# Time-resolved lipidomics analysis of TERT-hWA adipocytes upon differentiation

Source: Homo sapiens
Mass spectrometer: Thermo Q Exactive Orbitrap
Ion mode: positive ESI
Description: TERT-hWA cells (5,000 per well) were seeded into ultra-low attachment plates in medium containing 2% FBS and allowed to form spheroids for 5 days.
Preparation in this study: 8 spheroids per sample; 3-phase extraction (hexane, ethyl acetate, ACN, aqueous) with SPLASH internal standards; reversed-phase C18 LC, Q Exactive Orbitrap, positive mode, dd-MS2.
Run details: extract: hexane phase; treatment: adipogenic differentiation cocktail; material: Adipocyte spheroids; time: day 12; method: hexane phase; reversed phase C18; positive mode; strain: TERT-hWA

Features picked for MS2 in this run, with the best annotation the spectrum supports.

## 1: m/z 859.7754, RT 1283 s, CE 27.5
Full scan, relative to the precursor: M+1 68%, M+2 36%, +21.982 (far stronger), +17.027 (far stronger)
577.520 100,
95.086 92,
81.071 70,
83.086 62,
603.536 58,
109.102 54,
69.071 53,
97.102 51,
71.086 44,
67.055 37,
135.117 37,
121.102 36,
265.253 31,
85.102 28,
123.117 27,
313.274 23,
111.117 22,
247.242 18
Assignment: Likely formula C55H102O6 ([M+H]+, ion C55H103O6+). Likely class: Glycerolipids.
Peak assignments: 603.536 = C39H71O4+; 577.520 = C37H69O4+; 313.274 = C19H37O3+; 265.253 = C18H33O+; 247.242 = C18H31+; 135.117 = C10H15+; 123.117 = C9H15+; 121.102 = C9H13+; 111.117 = C8H15+; 109.102 = C8H13+; 97.102 = C7H13+; 95.086 = C7H11+; 85.102 = C6H13+; 83.086 = C6H11+; 81.071 = C6H9+; 71.086 = C5H11+; 69.071 = C5H9+; 67.055 = C5H7+

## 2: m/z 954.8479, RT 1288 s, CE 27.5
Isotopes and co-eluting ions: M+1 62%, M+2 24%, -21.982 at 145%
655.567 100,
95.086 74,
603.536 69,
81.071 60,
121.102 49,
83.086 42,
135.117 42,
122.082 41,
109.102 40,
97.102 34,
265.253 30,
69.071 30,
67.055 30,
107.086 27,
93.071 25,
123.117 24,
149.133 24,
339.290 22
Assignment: Ion formula C61H112NO6+; adduct and structure open. Likely class: Glycerolipids.
Peak assignments: 655.567 = C43H75O4+; 603.536 = C39H71O4+; 339.290 = C21H39O3+; 265.253 = C18H33O+; 149.133 = C11H17+; 135.117 = C10H15+; 123.117 = C9H15+; 121.102 = C9H13+; 109.102 = C8H13+; 107.086 = C8H11+; 97.102 = C7H13+; 95.086 = C7H11+; 93.071 = C7H9+; 83.086 = C6H11+; 81.071 = C6H9+; 69.071 = C5H9+; 67.055 = C5H7+

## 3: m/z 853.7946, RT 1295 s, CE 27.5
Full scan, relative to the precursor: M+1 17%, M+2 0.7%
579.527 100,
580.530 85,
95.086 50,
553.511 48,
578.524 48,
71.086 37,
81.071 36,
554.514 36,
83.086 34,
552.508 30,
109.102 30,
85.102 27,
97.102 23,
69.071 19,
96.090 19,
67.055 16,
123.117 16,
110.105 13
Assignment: Ion formula C52H105N2O6+; adduct and structure open. This ion alone may not settle the call.
Peak assignments: 580.530 = C36H70NO4+; 554.514 = C34H68NO4+; 123.117 = C9H15+; 109.102 = C8H13+; 97.102 = C7H13+; 95.086 = C7H11+; 85.102 = C6H13+; 83.086 = C6H11+; 81.071 = C6H9+; 71.086 = C5H11+; 69.071 = C5H9+; 67.055 = C5H7+

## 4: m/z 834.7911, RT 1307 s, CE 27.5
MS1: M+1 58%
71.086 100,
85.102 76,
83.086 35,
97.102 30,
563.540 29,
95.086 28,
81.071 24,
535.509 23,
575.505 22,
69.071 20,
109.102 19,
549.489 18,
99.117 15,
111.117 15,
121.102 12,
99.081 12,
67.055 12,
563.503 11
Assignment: Likely formula C53H100O5 ([M+NH4]+, ion C53H104NO5+).
Peak assignments: 563.540 = C37H71O3+; 549.489 = C35H65O4+; 535.509 = C35H67O3+; 121.102 = C9H13+; 111.117 = C8H15+; 109.102 = C8H13+; 99.117 = C7H15+; 99.081 = C6H11O+; 97.102 = C7H13+; 95.086 = C7H11+; 85.102 = C6H13+; 83.086 = C6H11+; 81.071 = C6H9+; 71.086 = C5H11+; 69.071 = C5H9+; 67.055 = C5H7+

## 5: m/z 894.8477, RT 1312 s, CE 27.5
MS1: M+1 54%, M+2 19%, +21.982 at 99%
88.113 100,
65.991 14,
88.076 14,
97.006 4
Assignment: Ion formula C56H112NO6+; adduct and structure open. Likely class: Glycerolipids.

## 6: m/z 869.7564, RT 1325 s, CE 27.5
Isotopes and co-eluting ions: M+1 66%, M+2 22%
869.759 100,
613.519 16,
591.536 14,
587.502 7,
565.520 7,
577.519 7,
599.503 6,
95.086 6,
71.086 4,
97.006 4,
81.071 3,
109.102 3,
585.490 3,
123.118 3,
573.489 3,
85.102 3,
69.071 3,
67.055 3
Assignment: Likely formula C54H102O6 ([M+Na]+, ion C54H102NaO6+). Likely class: Glycerolipids.
Peak assignments: 869.759 = C54H102NaO6+ precursor; 613.519 = C38H70NaO4+; 599.503 = C37H68NaO4+; 587.502 = C36H68NaO4+; 585.490 = C36H66NaO4+; 123.118 = C9H15+; 109.102 = C8H13+; 95.086 = C7H11+; 85.102 = C6H13+; 81.071 = C6H9+; 71.086 = C5H11+; 69.071 = C5H9+; 67.055 = C5H7+

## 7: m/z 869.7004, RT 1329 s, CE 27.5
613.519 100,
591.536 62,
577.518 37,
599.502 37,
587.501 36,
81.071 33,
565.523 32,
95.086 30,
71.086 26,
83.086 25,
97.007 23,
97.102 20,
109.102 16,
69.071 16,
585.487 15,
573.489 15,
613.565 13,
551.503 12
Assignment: Ion formula probably C53H98KO6+.
Peak assignments: 613.519 = C40H69O4+; 591.536 = C38H71O4+; 573.489 = C37H65O4+; 565.523 = C36H69O4+; 109.102 = C8H13+; 97.102 = C7H13+; 95.086 = C7H11+; 83.086 = C6H11+; 81.071 = C6H9+; 71.086 = C5H11+; 69.071 = C5H9+

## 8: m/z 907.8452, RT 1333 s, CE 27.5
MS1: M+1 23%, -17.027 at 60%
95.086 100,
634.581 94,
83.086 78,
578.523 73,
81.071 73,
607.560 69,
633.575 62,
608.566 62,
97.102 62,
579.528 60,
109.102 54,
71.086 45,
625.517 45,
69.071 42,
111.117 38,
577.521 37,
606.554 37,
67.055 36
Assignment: Ion formula C56H111N2O6+; adduct and structure open. This ion alone may not settle the call.
Peak assignments: 634.581 = C40H76NO4+; 633.575 = C40H75NO4+•; 625.517 = C36H69N2O6+; 608.566 = C38H74NO4+; 577.521 = C37H69O4+; 111.117 = C8H15+; 109.102 = C8H13+; 97.102 = C7H13+; 95.086 = C7H11+; 83.086 = C6H11+; 81.071 = C6H9+; 71.086 = C5H11+; 69.071 = C5H9+; 67.055 = C5H7+

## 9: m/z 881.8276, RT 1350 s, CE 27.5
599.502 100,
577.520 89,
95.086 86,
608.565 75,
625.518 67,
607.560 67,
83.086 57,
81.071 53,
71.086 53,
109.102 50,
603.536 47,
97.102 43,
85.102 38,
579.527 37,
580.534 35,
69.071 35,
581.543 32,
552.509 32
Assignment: Ion formula C54H109N2O6+; adduct and structure open. This ion alone may not settle the call.
Peak assignments: 608.565 = C38H74NO4+; 603.536 = C34H71N2O6+; 599.502 = C34H67N2O6+; 580.534 = C36H70NO4+; 577.520 = C32H69N2O6+; 109.102 = C8H13+; 97.102 = C7H13+; 95.086 = C7H11+; 85.102 = C6H13+; 83.086 = C6H11+; 81.071 = C6H9+; 71.086 = C5H11+; 69.071 = C5H9+

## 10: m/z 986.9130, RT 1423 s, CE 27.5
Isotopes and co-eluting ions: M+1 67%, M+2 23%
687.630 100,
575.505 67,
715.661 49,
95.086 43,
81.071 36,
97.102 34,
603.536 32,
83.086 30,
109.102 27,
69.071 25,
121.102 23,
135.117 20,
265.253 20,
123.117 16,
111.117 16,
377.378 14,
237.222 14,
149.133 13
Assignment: Level 3: TG 60:3 | C63H116O6 | [M+NH4]+. Sum composition; the individual chains are not resolved.
Peak assignments: 715.661 = C47H87O4+; 687.630 = C45H83O4+; 603.536 = C39H71O4+; 575.505 = C37H67O4+; 377.378 = C26H49O+; 265.253 = C18H33O+; 237.222 = C16H29O+; 149.133 = C11H17+; 135.117 = C10H15+; 123.117 = C9H15+; 121.102 = C9H13+; 111.117 = C8H15+; 109.102 = C8H13+; 97.102 = C7H13+; 95.086 = C7H11+; 83.086 = C6H11+; 81.071 = C6H9+; 69.071 = C5H9+

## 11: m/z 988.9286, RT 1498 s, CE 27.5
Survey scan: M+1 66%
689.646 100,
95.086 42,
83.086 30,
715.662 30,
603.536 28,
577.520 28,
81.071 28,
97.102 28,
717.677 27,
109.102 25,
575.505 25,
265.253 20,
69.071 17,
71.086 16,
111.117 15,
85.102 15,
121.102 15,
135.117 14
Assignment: triacylglycerol; TG 60:2; C63H118O6; [M+NH4]+.
Peak assignments: 717.677 = C47H89O4+; 715.662 = C47H87O4+; 689.646 = C45H85O4+; 603.536 = C39H71O4+; 577.520 = C37H69O4+; 575.505 = C37H67O4+; 265.253 = C18H33O+; 135.117 = C10H15+; 121.102 = C9H13+; 111.117 = C8H15+; 109.102 = C8H13+; 97.102 = C7H13+; 95.086 = C7H11+; 85.102 = C6H13+; 83.086 = C6H11+; 81.071 = C6H9+; 71.086 = C5H11+; 69.071 = C5H9+

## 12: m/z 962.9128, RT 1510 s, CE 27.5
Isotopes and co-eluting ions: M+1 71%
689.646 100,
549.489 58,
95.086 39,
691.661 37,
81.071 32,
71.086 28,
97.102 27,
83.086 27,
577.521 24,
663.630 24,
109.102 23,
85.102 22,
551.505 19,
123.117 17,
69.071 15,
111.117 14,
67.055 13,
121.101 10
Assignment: Lipid: TG 58:1 (C61H116O6, [M+NH4]+). Sum composition; the individual chains are not resolved.
Peak assignments: 691.661 = C45H87O4+; 689.646 = C45H85O4+; 663.630 = C43H83O4+; 577.521 = C37H69O4+; 551.505 = C35H67O4+; 549.489 = C35H65O4+; 123.117 = C9H15+; 121.101 = C9H13+; 111.117 = C8H15+; 109.102 = C8H13+; 97.102 = C7H13+; 95.086 = C7H11+; 85.102 = C6H13+; 83.086 = C6H11+; 81.071 = C6H9+; 71.086 = C5H11+; 69.071 = C5H9+; 67.055 = C5H7+
